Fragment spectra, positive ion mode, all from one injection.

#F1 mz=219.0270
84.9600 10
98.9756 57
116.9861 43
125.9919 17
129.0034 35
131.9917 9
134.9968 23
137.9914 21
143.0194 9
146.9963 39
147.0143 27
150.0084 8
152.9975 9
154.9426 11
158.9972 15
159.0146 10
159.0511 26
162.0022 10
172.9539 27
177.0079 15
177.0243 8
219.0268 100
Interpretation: No annotation. Elutes at 14 s.

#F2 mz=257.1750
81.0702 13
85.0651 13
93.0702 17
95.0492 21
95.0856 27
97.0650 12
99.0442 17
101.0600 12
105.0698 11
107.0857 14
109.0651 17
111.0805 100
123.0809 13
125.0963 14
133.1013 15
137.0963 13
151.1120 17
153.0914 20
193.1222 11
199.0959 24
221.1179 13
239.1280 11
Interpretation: Composition C14H25O4+; not identified further. Elutes at 152 s.
Peak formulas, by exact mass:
199.0959 C10H15O4+
193.1222 C12H17O2+
153.0914 C9H13O2+
151.1120 C10H15O+
137.0963 C9H13O+
133.1013 C10H13+
125.0963 C8H13O+
123.0809 C8H11O+
111.0805 C7H11O+
109.0651 C7H9O+
107.0857 C8H11+
105.0698 C8H9+
101.0600 C5H9O2+
99.0442 C5H7O2+
97.0650 C6H9O+
95.0856 C7H11+
95.0492 C6H7O+
93.0702 C7H9+
85.0651 C5H9O+
81.0702 C6H9+

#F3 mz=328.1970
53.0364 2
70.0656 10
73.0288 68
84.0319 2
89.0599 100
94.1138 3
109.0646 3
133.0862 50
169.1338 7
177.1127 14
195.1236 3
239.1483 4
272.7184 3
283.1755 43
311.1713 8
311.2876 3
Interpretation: Composition C13H30NO8+; not identified further. Class: Carboxylic acids and derivatives. Elutes at 136 s.
Peak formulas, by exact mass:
311.1713 C13H27O8+
283.1755 C12H27O7+
239.1483 C10H23O6+
177.1127 C8H17O4+
133.0862 C6H13O3+
89.0599 C4H9O2+
73.0288 C3H5O2+

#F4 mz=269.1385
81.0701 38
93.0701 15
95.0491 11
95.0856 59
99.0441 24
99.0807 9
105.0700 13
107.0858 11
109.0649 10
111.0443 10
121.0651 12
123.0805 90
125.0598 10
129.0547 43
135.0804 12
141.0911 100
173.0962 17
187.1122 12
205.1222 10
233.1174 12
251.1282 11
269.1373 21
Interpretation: Composition C14H21O5+; not identified further. Elutes at 160 s.
Peak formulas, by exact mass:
269.1373 precursor
251.1282 C14H19O4+
233.1174 C14H17O3+
205.1222 C13H17O2+
187.1122 C13H15O+
173.0962 C12H13O+
141.0911 C8H13O2+
135.0804 C9H11O+
129.0547 C6H9O3+
125.0598 C7H9O2+
123.0805 C8H11O+
121.0651 C8H9O+
111.0443 C6H7O2+
109.0649 C7H9O+
107.0858 C8H11+
105.0700 C8H9+
99.0807 C6H11O+
99.0441 C5H7O2+
95.0856 C7H11+
95.0491 C6H7O+
93.0701 C7H9+
81.0701 C6H9+

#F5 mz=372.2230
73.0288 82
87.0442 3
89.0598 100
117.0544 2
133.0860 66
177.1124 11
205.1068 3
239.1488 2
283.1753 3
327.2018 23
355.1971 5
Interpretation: C15H34NO9+; most likely C15H30O9 as [M+NH4]+. No structure assigned. Class: Carboxylic acids and derivatives. Elutes at 148 s.
Peak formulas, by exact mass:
355.1971 C15H31O9+
327.2018 C14H31O8+
177.1124 C8H17O4+
133.0860 C6H13O3+
89.0598 C4H9O2+
73.0288 C3H5O2+
Possible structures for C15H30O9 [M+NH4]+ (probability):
O=COCCOCCOCCOCCOCCOCCOCCO (in silico): 0.22
O=C(O)CCOCCOCCOCCOCCOCCOCCO: 0.05
other: 0.73

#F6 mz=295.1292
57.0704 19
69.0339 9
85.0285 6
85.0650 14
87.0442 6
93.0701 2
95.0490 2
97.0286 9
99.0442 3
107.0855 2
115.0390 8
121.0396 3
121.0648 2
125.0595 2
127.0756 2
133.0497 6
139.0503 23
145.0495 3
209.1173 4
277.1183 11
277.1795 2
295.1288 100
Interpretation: Composition C14H19N2O5+; not identified further. Elutes at 147 s.
Peak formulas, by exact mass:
295.1288 precursor
277.1183 C14H17N2O4+
209.1173 C12H17O3+
145.0495 C6H9O4+
139.0503 C6H7N2O2+
133.0497 C5H9O4+
127.0756 C7H11O2+
125.0595 C7H9O2+
121.0648 C8H9O+
121.0396 C6H5N2O+
115.0390 C5H7O3+
107.0855 C8H11+
99.0442 C5H7O2+
97.0286 C5H5O2+
95.0490 C6H7O+
93.0701 C7H9+
87.0442 C4H7O2+
85.0650 C5H9O+
85.0285 C4H5O2+
69.0339 C4H5O+
57.0704 C4H9+

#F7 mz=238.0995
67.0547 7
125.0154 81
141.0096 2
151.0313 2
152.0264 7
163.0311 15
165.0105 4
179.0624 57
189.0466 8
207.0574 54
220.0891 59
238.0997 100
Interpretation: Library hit: Ketamine; C13H16ClNO; [M+H]+; CNC1(c2ccccc2Cl)CCCCC1=O. Class: Benzenoids / Benzene and substituted derivatives. Elutes at 146 s.
Peak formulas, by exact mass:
238.0997 precursor
220.0891 C13H15ClN+
207.0574 C12H12ClO+
189.0466 C12H10Cl+
179.0624 C11H12Cl+
165.0105 C9H6ClO+
163.0311 C10H8Cl+
152.0264 C8H7ClN+
151.0313 C9H8Cl+
141.0096 C7H6ClO+
125.0154 C7H6Cl+ chlorobenzyl
67.0547 C5H7+

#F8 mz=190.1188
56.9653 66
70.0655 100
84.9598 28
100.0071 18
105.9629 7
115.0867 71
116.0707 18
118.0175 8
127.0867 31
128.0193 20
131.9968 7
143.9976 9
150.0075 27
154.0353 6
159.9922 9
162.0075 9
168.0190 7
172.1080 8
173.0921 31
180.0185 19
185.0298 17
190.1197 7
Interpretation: C7H16N3O3+; most likely C7H15N3O3 as [M+H]+. No structure assigned. Class: Carboxylic acids and derivatives. Elutes at 13 s.
Peak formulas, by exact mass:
190.1197 precursor
173.0921 C7H13N2O3+
172.1080 C7H14N3O2+
127.0867 C6H11N2O+
116.0707 C5H10NO2+
115.0867 C5H11N2O+
70.0655 C4H8N+
Possible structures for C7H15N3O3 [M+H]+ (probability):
2-amino-5-[(2-aminoacetyl)amino]pentanoic acid, NCC(=O)NCCCC(N)C(=O)O: 0.20
5-amino-2-[(2-aminoacetyl)amino]pentanoic acid, NCCCC(NC(=O)CN)C(=O)O (in silico): 0.07
other: 0.73

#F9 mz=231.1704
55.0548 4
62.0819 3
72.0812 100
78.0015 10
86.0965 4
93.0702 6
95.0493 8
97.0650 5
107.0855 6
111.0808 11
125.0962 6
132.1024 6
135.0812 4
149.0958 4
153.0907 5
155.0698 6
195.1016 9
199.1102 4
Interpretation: C11H23N2O3+; most likely C11H22N2O3 as [M+H]+. No structure assigned. Class: Carboxylic acids and derivatives. Elutes at 66 s.
Peak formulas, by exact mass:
153.0907 C9H13O2+
135.0812 C9H11O+
132.1024 C6H14NO2+
125.0962 C8H13O+
111.0808 C7H11O+
107.0855 C8H11+
97.0650 C6H9O+
95.0493 C6H7O+
93.0702 C7H9+
86.0965 C5H12N+
72.0812 C4H10N+
55.0548 C4H7+
Possible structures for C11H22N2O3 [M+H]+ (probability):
Valylleucine, CC(C)CC(NC(=O)C(N)C(C)C)C(=O)O: 0.07
ValylIsoleucine, CCC(C)C(NC(=O)C(N)C(C)C)C(=O)O: 0.04
other: 0.89

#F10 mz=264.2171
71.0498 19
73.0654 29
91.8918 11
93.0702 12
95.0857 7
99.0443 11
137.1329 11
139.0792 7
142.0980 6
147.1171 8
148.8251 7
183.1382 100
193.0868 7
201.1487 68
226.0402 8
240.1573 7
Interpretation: Composition C13H30NO4+; not identified further. Elutes at 128 s.
Peak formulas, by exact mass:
201.1487 C11H21O3+
183.1382 C11H19O2+
147.1171 C11H15+
137.1329 C10H17+
99.0443 C5H7O2+
95.0857 C7H11+
93.0702 C7H9+
73.0654 C4H9O+
71.0498 C4H7O+

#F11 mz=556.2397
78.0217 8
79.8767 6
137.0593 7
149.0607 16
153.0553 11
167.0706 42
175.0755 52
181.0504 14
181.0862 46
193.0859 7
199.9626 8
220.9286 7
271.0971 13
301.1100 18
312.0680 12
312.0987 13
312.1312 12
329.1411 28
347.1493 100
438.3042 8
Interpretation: C26H38NO12+; most likely C26H34O12 as [M+NH4]+. No structure assigned. Class: 2-arylbenzofuran flavonoids. Elutes at 145 s.
Peak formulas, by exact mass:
347.1493 C19H23O6+
301.1100 C20H15NO2+•
271.0971 C16H15O4+
193.0859 C11H13O3+
181.0862 C10H13O3+
181.0504 C9H9O4+
175.0755 C11H11O2+
167.0706 C9H11O3+
153.0553 C8H9O3+
149.0607 C9H9O2+
137.0593 C8H9O2+

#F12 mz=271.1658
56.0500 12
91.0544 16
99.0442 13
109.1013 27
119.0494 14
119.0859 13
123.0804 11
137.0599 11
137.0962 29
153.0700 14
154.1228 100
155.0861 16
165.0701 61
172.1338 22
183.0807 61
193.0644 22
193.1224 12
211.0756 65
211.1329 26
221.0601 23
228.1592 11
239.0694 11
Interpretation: Composition C13H23N2O4+; not identified further. Another ion of the same compound would help confirm this. Elutes at 149 s.
Peak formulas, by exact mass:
228.1592 C12H22NO3+
211.1329 C12H19O3+
193.1224 C12H17O2+
172.1338 C9H18NO2+
155.0861 C12H11+
154.1228 C9H16NO+
153.0700 C12H9+
137.0962 C9H13O+
137.0599 C8H9O2+
123.0804 C8H11O+
119.0859 C9H11+
119.0494 C8H7O+
109.1013 C8H13+
99.0442 C5H7O2+
91.0544 C7H7+
56.0500 C3H6N+

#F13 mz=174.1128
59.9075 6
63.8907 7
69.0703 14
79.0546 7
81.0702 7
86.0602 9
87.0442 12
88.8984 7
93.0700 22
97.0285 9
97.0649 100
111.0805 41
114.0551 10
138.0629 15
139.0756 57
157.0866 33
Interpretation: Composition C8H16NO3+; not identified further. Elutes at 57 s.
Peak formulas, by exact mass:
157.0866 C8H13O3+
139.0756 C8H11O2+
111.0805 C7H11O+
97.0649 C6H9O+
97.0285 C5H5O2+
93.0700 C7H9+
87.0442 C4H7O2+
81.0702 C6H9+
79.0546 C6H7+
69.0703 C5H9+

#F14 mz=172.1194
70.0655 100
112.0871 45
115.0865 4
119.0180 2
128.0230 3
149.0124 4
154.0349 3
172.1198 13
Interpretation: Composition C6H14N5O+; not identified further. Elutes at 17 s.
Peak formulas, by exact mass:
172.1198 precursor
112.0871 C5H10N3+
70.0655 C4H8N+

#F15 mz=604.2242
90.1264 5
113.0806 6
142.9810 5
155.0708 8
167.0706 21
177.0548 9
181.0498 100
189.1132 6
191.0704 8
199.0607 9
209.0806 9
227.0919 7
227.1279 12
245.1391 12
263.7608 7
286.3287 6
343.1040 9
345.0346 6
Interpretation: C26H38NO15+; most likely C26H34O15 as [M+NH4]+. No structure assigned. Class: Tannins. Elutes at 144 s.
Peak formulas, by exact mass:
245.1391 C12H21O5+
227.1279 C12H19O4+
227.0919 C11H15O5+
209.0806 C11H13O4+
199.0607 C9H11O5+
191.0704 C11H11O3+
189.1132 C9H17O4+
181.0498 C9H9O4+
177.0548 C10H9O3+
167.0706 C9H11O3+
155.0708 C8H11O3+
Possible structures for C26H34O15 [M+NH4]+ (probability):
COc1cc(C(=O)OCC2OC(OC(CO)C(O)c3cc(OC)c(O)c(OC)c3)C(O)C(O)C2O)cc(OC)c1O: 0.45
COc1cc(C(=O)OCC2OC(Oc3c(OC)cc(C(O)C(O)CO)cc3OC)C(O)C(O)C2O)cc(OC)c1O (in silico): 0.10
other: 0.45

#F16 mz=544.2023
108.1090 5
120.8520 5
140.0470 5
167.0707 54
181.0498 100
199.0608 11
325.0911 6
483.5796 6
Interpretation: C24H34NO13+; most likely C24H30O13 as [M+NH4]+. No structure assigned. Class: Tannins. Elutes at 159 s.
Peak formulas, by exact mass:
199.0608 C9H11O5+
181.0498 C9H9O4+
167.0707 C9H11O3+
Possible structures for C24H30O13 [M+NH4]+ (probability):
COc1cc(C(=O)OCC2OC(Oc3c(OC)cc(CO)cc3OC)C(O)C(O)C2O)cc(OC)c1O (in silico): 0.18
COc1cc(COC2OC(COC(=O)c3cc(OC)c(O)c(OC)c3)C(O)C(O)C2O)cc(OC)c1O (in silico): 0.03
other: 0.79

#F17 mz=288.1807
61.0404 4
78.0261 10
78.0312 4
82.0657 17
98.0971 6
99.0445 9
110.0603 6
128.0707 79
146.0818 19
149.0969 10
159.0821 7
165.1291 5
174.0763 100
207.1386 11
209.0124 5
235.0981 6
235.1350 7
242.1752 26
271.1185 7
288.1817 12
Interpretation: C14H26NO5+; most likely C14H25NO5 as [M+H]+. No structure assigned. Class: Carboxylic acids and derivatives. Elutes at 144 s.
Peak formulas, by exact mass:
288.1817 precursor
242.1752 C13H24NO3+
207.1386 C13H19O2+
174.0763 C7H12NO4+
149.0969 C10H13O+
146.0818 C6H12NO3+
128.0707 C6H10NO2+
110.0603 C6H8NO+
99.0445 C5H7O2+
98.0971 C6H12N+
82.0657 C5H8N+

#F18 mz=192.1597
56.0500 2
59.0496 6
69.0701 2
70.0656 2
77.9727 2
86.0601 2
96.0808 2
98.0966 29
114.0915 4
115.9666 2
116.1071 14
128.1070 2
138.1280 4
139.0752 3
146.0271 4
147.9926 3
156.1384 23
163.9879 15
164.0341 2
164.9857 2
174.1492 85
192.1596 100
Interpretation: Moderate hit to Triisopropanolamine, CC(O)CN(CC(C)O)CC(C)O; C9H21NO3 as [M+H]+. The formula is firmer than the structure. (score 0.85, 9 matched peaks). Elutes at 19 s.
Peak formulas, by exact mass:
192.1596 precursor
174.1492 C9H20NO2+
156.1384 C9H18NO+
138.1280 C9H16N+
116.1071 C6H14NO+
114.0915 C6H12NO+
98.0966 C6H12N+
96.0808 C6H10N+
59.0496 C3H7O+

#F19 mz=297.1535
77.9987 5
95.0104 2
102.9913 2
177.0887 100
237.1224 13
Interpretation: Unassigned. Elutes at 59 s.

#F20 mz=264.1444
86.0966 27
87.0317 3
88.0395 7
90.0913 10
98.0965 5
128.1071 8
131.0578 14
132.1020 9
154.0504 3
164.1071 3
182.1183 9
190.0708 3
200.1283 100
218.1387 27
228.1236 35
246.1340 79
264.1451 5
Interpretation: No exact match. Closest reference: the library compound, CC(C)(C)C(N)C(=O)OCC(=O)C(O)C(O)C(O)CO ([M+H]+ 294.1547), shifted by -30.0106 (-CH2O). So [M+H]+ of C11H21NO6. The link is tentative. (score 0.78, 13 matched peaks). Elutes at 22 s.
Peak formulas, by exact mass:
264.1451 precursor
246.1340 C11H20NO5+
228.1236 C11H18NO4+
218.1387 C10H20NO4+
200.1283 C10H18NO3+
182.1183 C10H16NO2+
164.1071 C10H14NO+
132.1020 C6H14NO2+
128.1071 C7H14NO+
98.0965 C6H12N+
86.0966 C5H12N+

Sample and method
Organism: Homo sapiens
Instrument: Q Exactive
Run details: material: skin swab
Dataset: Pharm vs Control Skin study
